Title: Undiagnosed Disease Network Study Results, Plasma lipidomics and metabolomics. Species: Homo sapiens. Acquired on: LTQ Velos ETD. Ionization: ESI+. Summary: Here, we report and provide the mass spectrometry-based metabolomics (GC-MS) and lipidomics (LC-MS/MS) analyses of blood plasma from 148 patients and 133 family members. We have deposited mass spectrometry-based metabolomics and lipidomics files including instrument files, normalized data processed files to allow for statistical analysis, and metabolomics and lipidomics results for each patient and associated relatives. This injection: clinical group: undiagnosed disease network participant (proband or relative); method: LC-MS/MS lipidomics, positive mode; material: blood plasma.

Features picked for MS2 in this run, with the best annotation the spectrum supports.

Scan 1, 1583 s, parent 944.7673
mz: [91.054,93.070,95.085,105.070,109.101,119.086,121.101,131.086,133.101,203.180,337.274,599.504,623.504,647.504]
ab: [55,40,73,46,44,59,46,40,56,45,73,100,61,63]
ann: ["C7H7+","C7H9+","C7H11+","C8H9+","C8H13+","C9H11+","C9H13+","C10H11+","C10H13+","C15H23+","C21H37O3+","C39H67O4+","C41H67O4+","C43H67O4+"]
Identity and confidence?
[M+NH4]+ of TG 58:10, C61H98O6 (rule-based lipid annotation). Only the total of carbons and double bonds is known.

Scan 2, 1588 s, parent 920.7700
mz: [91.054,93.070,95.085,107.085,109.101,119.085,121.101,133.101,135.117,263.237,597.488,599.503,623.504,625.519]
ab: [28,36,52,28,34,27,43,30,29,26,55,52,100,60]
ann: ["C7H7+","C7H9+","C7H11+","C8H11+","C8H13+","C9H11+","C9H13+","C10H13+","C10H15+","C18H31O+","C39H65O4+","C39H67O4+","C41H67O4+","C41H69O4+"]
What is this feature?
triacylglycerol; TG 56:8; C59H98O6; [M+NH4]+.

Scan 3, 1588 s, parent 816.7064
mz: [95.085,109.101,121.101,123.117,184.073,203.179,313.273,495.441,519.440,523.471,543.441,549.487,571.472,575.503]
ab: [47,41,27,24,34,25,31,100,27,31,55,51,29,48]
ann: ["C7H11+","C8H13+","C9H13+","C9H15+",null,"C15H23+","C19H37O3+","C31H59O4+","C33H59O4+","C33H63O4+","C35H59O4+","C35H65O4+","C37H63O4+","C37H67O4+"]
Annotation?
Lipid: TG 48:4 (C51H90O6, [M+NH4]+).

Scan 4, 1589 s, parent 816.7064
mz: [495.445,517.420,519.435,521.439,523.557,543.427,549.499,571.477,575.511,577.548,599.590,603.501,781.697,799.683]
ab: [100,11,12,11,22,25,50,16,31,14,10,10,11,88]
ann: ["C34H57NO+•",null,null,null,null,"C34H57NO4+•",null,null,null,null,null,null,"C51H91NO4+•","C51H91O6+ (NH3 lost)"]
Which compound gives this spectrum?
Composition C51H94NO6+; not identified further. Confidence 0.95.

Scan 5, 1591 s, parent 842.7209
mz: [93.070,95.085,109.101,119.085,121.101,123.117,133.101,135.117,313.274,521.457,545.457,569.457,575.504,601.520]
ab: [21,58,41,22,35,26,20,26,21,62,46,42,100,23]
ann: ["C7H9+","C7H11+","C8H13+","C9H11+","C9H13+","C9H15+","C10H13+","C10H15+","C19H37O3+","C33H61O4+","C35H61O4+","C37H61O4+","C37H67O4+","C39H69O4+"]
Identity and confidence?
triacylglycerol; TG 50:5; C53H92O6; [M+NH4]+.

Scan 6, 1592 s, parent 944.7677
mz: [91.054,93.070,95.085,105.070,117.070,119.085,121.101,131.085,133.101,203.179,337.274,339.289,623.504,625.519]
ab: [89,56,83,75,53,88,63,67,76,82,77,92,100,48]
ann: ["C7H7+","C7H9+","C7H11+","C8H9+","C9H9+","C9H11+","C9H13+","C10H11+","C10H13+","C15H23+","C21H37O3+","C21H39O3+","C41H67O4+","C41H69O4+"]
What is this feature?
Lipid: TG 58:10 (C61H98O6, [M+NH4]+).

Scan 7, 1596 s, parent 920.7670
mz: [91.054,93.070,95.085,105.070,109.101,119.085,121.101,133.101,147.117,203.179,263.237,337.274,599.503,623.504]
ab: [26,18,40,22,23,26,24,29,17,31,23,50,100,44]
ann: ["C7H7+","C7H9+","C7H11+","C8H9+","C8H13+","C9H11+","C9H13+","C10H13+","C11H15+","C15H23+","C18H31O+","C21H37O3+","C39H67O4+","C41H67O4+"]
Best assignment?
Level 3: TG 56:8 | C59H98O6 | [M+NH4]+. Only the total of carbons and double bonds is known.

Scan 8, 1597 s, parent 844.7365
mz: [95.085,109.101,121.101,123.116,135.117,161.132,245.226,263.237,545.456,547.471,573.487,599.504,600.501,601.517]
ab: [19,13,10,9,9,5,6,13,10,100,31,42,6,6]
ann: ["C7H11+","C8H13+","C9H13+","C9H15+","C10H15+","C12H17+","C18H29+","C18H31O+","C35H61O4+","C35H63O4+","C37H65O4+","C39H67O4+","C38H66NO4+","C39H69O4+"]
What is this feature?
Level 3: TG 50:4 | C53H94O6 | [M+NH4]+.

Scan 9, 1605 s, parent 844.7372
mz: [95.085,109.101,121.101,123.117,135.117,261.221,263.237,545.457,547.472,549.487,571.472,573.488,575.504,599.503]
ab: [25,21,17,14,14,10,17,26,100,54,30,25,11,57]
ann: ["C7H11+","C8H13+","C9H13+","C9H15+","C10H15+","C18H29O+","C18H31O+","C35H61O4+","C35H63O4+","C35H65O4+","C37H63O4+","C37H65O4+","C37H67O4+","C39H67O4+"]
Which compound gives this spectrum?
[M+NH4]+ of TG 50:4, C53H94O6 (rule-based lipid annotation). Sum composition; the individual chains are not resolved.

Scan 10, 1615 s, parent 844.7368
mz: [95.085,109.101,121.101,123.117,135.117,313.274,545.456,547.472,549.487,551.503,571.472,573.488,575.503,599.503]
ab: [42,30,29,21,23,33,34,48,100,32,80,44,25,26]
ann: ["C7H11+","C8H13+","C9H13+","C9H15+","C10H15+","C19H37O3+","C35H61O4+","C35H63O4+","C35H65O4+","C35H67O4+","C37H63O4+","C37H65O4+","C37H67O4+","C39H67O4+"]
What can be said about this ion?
[M+NH4]+ of TG 50:4, C53H94O6 (rule-based lipid annotation). Only the total of carbons and double bonds is known.

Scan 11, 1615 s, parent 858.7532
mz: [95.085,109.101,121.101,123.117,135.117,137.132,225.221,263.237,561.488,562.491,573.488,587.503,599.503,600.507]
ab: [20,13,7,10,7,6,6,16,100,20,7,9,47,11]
ann: ["C7H11+","C8H13+","C9H13+","C9H15+","C10H15+","C10H17+","C15H29O+","C18H31O+","C36H65O4+",null,"C37H65O4+","C38H67O4+","C39H67O4+",null]
What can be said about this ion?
[M+NH4]+ of TG 51:4, C54H96O6 (rule-based lipid annotation). Sum composition; the individual chains are not resolved.

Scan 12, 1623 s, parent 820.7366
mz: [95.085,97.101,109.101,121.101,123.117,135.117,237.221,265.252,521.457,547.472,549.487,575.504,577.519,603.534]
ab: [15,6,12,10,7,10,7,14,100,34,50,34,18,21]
ann: ["C7H11+","C7H13+","C8H13+","C9H13+","C9H15+","C10H15+","C16H29O+","C18H33O+","C33H61O4+","C35H63O4+","C35H65O4+","C37H67O4+","C37H69O4+","C39H71O4+"]
Identity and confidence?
Lipid: TG 48:2 (C51H94O6, [M+NH4]+). Only the total of carbons and double bonds is known.

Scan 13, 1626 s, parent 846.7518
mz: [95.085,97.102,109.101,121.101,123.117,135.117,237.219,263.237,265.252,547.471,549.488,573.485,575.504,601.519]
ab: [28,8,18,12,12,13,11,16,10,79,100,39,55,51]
ann: ["C7H11+","C7H13+","C8H13+","C9H13+","C9H15+","C10H15+",null,"C18H31O+","C18H33O+","C35H63O4+","C35H65O4+","C37H65O4+","C37H67O4+","C39H69O4+"]
Which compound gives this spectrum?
[M+NH4]+ of TG 50:3, C53H96O6 (rule-based lipid annotation). Only the total of carbons and double bonds is known.

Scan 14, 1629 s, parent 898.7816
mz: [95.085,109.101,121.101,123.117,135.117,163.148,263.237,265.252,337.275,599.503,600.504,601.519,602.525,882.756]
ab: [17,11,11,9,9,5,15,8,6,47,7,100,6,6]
ann: ["C7H11+","C8H13+","C9H13+","C9H15+","C10H15+","C12H19+","C18H31O+","C18H33O+","C21H37O3+","C39H67O4+",null,"C39H69O4+",null,"C56H100NO6+ (CH4 lost)"]
What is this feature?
Lipid: TG 54:5 (C57H100O6, [M+NH4]+).

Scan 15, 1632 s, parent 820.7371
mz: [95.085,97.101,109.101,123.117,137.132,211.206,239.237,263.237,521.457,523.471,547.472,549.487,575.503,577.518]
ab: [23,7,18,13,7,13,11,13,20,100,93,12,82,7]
ann: ["C7H11+","C7H13+","C8H13+","C9H15+","C10H17+","C14H27O+","C16H31O+","C18H31O+","C33H61O4+","C33H63O4+","C35H63O4+","C35H65O4+","C37H67O4+","C37H69O4+"]
What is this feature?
triacylglycerol; TG 48:2; C51H94O6; [M+NH4]+. Only the total of carbons and double bonds is known.

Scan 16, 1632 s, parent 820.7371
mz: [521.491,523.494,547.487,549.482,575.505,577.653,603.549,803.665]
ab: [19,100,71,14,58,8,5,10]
ann: ["C34H65O3+",null,null,null,"C37H67O4+",null,null,null]
What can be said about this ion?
Composition C51H98NO6+; not identified further. Confidence 0.99.

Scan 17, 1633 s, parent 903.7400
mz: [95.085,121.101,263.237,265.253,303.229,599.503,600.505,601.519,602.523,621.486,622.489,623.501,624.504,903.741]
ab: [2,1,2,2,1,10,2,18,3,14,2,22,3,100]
ann: ["C7H11+","C9H13+","C18H31O+","C18H33O+","C18H32NaO2+","C39H67O4+",null,"C39H69O4+",null,null,null,null,null,"precursor"]
Annotation?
Likely formula C57H100O6 ([M+Na]+, ion C57H100NaO6+). Confidence 0.95.

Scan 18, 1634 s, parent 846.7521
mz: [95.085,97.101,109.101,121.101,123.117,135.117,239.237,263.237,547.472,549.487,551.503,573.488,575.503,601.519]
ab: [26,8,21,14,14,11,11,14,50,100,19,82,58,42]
ann: ["C7H11+","C7H13+","C8H13+","C9H13+","C9H15+","C10H15+","C16H31O+","C18H31O+","C35H63O4+","C35H65O4+","C35H67O4+","C37H65O4+","C37H67O4+","C39H69O4+"]
What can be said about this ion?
Lipid: TG 50:3 (C53H96O6, [M+NH4]+). Sum composition; the individual chains are not resolved.

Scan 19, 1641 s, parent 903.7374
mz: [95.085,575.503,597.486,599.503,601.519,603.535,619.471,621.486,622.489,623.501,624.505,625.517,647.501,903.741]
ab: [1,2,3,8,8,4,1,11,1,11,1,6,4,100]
ann: ["C7H11+","C37H67O4+",null,null,"C39H69O4+","C39H71O4+","C39H64NaO4+",null,null,null,null,null,"C41H68NaO4+","precursor"]
What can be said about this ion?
Likely formula C57H100O6 ([M+Na]+, ion C57H100NaO6+). Confidence 0.97.

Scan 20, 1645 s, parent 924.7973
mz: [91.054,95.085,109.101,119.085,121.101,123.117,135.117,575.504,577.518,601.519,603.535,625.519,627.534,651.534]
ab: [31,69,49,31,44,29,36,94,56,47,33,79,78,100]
ann: ["C7H7+","C7H11+","C8H13+","C9H11+","C9H13+","C9H15+","C10H15+","C37H67O4+","C37H69O4+","C39H69O4+","C39H71O4+","C41H69O4+","C41H71O4+","C43H71O4+"]
What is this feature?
Level 3: TG 56:6 | C59H102O6 | [M+NH4]+. Sum composition; the individual chains are not resolved.

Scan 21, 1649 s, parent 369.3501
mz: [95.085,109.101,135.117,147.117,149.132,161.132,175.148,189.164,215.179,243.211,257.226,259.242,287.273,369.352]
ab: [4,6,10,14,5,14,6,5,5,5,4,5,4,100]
ann: ["C7H11+","C8H13+","C10H15+","C11H15+","C11H17+","C12H17+","C13H19+","C14H21+","C16H23+","C18H27+","C19H29+","C19H31+","C21H35+ (C6H10 lost)","precursor"]
Annotation?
Composition C27H45+; not identified further. Confidence 1.00.

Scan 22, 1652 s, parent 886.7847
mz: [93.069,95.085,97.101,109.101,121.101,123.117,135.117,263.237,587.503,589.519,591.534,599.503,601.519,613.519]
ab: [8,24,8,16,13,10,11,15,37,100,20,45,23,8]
ann: ["C7H9+","C7H11+","C7H13+","C8H13+","C9H13+","C9H15+","C10H15+","C18H31O+","C38H67O4+","C38H69O4+","C38H71O4+","C39H67O4+","C39H69O4+","C40H69O4+"]
Best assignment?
Level 3: TG 53:4 | C56H100O6 | [M+NH4]+.

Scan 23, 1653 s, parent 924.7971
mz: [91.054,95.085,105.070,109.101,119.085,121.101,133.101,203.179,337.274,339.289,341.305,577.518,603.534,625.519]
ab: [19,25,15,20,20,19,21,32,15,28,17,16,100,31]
ann: ["C7H7+","C7H11+","C8H9+","C8H13+","C9H11+","C9H13+","C10H13+","C15H23+","C21H37O3+","C21H39O3+","C21H41O3+","C37H69O4+","C39H71O4+","C41H69O4+"]
Which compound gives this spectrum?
Lipid: TG 56:6 (C59H102O6, [M+NH4]+).

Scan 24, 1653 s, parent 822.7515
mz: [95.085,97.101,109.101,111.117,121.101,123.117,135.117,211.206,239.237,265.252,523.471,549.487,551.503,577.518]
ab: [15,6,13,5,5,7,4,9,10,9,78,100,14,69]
ann: ["C7H11+","C7H13+","C8H13+","C8H15+","C9H13+","C9H15+","C10H15+","C14H27O+","C16H31O+","C18H33O+","C33H63O4+","C35H65O4+","C35H67O4+","C37H69O4+"]
Identity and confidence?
triacylglycerol; TG 48:1; C51H96O6; [M+NH4]+.

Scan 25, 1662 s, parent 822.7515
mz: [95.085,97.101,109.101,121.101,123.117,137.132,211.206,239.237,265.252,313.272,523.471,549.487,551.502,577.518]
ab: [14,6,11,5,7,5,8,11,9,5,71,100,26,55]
ann: ["C7H11+","C7H13+","C8H13+","C9H13+","C9H15+","C10H17+","C14H27O+","C16H31O+","C18H33O+","C19H37O3+","C33H63O4+","C35H65O4+","C35H67O4+","C37H69O4+"]
Which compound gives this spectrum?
triacylglycerol; TG 48:1; C51H96O6; [M+NH4]+.

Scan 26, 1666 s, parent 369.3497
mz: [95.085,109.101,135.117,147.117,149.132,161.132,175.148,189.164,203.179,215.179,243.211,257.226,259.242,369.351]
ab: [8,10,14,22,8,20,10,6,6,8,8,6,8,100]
ann: ["C7H11+","C8H13+","C10H15+","C11H15+","C11H17+","C12H17+","C13H19+","C14H21+","C15H23+","C16H23+","C18H27+","C19H29+","C19H31+","precursor"]
Identity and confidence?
Composition C27H45+; not identified further. Confidence 1.00.

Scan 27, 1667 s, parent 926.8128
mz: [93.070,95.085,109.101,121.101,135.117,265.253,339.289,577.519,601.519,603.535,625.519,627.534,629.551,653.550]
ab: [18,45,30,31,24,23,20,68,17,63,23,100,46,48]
ann: ["C7H9+","C7H11+","C8H13+","C9H13+","C10H15+","C18H33O+","C21H39O3+","C37H69O4+","C39H69O4+","C39H71O4+","C41H69O4+","C41H71O4+","C41H73O4+","C43H73O4+"]
Which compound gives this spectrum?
[M+NH4]+ of TG 56:5, C59H104O6 (rule-based lipid annotation).

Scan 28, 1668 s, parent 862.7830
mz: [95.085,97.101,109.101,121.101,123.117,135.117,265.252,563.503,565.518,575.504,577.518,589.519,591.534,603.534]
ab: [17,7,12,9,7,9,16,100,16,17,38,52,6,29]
ann: ["C7H11+","C7H13+","C8H13+","C9H13+","C9H15+","C10H15+","C18H33O+","C36H67O4+","C36H69O4+","C37H67O4+","C37H69O4+","C38H69O4+","C38H71O4+","C39H71O4+"]
What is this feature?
Lipid: TG 51:2 (C54H100O6, [M+NH4]+).

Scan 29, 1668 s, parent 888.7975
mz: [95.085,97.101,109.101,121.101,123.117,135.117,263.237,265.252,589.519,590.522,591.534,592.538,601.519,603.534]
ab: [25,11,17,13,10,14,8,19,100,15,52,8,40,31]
ann: ["C7H11+","C7H13+","C8H13+","C9H13+","C9H15+","C10H15+","C18H31O+","C18H33O+","C38H69O4+",null,"C38H71O4+",null,"C39H69O4+","C39H71O4+"]
Best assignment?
[M+NH4]+ of TG 53:3, C56H102O6 (rule-based lipid annotation).

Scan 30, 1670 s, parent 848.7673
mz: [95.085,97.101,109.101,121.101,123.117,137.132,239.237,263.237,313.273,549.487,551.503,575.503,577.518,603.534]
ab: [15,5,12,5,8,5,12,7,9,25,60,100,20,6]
ann: ["C7H11+","C7H13+","C8H13+","C9H13+","C9H15+","C10H17+","C16H31O+","C18H31O+","C19H37O3+","C35H65O4+","C35H67O4+","C37H67O4+","C37H69O4+","C39H71O4+"]
Annotation?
Level 3: TG 50:2 | C53H98O6 | [M+NH4]+.

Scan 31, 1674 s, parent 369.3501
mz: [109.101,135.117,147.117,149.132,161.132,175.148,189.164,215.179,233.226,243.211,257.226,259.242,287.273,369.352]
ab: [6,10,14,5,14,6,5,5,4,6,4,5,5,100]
ann: ["C8H13+","C10H15+","C11H15+","C11H17+","C12H17+","C13H19+","C14H21+","C16H23+","C17H29+","C18H27+","C19H29+","C19H31+","C21H35+ (C6H10 lost)","precursor"]
Annotation?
Composition C27H45+; not identified further. Confidence 1.00.

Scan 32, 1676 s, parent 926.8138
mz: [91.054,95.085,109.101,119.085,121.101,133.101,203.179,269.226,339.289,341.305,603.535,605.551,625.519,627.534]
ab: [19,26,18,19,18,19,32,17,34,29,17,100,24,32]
ann: ["C7H7+","C7H11+","C8H13+","C9H11+","C9H13+","C10H13+","C15H23+","C20H29+","C21H39O3+","C21H41O3+","C39H71O4+","C39H73O4+","C41H69O4+","C41H71O4+"]
What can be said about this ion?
Lipid: TG 56:5 (C59H104O6, [M+NH4]+). Only the total of carbons and double bonds is known.

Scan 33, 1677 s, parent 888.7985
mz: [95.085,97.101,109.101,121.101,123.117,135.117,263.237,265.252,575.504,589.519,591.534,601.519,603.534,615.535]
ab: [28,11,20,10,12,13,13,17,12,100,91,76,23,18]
ann: ["C7H11+","C7H13+","C8H13+","C9H13+","C9H15+","C10H15+","C18H31O+","C18H33O+","C37H67O4+","C38H69O4+","C38H71O4+","C39H69O4+","C39H71O4+","C40H71O4+"]
What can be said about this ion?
Level 3: TG 53:3 | C56H102O6 | [M+NH4]+. Sum composition; the individual chains are not resolved.
